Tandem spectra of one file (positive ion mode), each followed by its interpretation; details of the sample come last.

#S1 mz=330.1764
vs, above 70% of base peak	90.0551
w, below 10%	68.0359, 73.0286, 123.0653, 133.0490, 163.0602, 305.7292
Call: Formula only (level 4): ion C12H28NO9+; adduct uncertain. It comes off at 8.1 min. Energy setting: 30.
Peak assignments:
  73.0286: C3H5O2+
  123.0653: C4H11O4+
  133.0490: C5H9O4+ (C7H19NO5 lost)
  163.0602: C6H11O5+ (C6H17NO4 lost)

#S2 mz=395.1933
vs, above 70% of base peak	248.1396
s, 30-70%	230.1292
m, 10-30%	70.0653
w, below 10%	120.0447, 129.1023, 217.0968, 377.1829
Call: Likely formula C18H26N4O6 ([M+H]+, ion C18H27N4O6+). Likely class: Carboxylic acids and derivatives. Estimated probability 0.98. It comes off at 8.1 min. Energy setting: 30.
Peak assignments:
  70.0653: C4H8N+
  120.0447: C7H6NO+
  129.1023: C6H13N2O+
  230.1292: C13H16N3O+ (C5H11NO5 lost)
  248.1396: C13H18N3O2+ (C5H9NO4 lost)
  377.1829: C18H25N4O5+ (H2O lost)

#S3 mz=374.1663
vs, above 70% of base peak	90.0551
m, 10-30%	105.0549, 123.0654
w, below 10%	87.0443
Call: The ion is best explained as C13H28NO11+. It comes off at 8.1 min. Energy setting: 30.
Peak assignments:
  87.0443: C4H7O2+
  105.0549: C4H9O3+
  123.0654: C4H11O4+

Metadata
Species: Arabidopsis thaliana
Mass spectrometer: Thermo Q Exactive HF hybrid Orbitrap
Material: plant tissue
Method: HILIC amide, positive mode
Study: Arabidopsis Nit1 knockout metabolomics
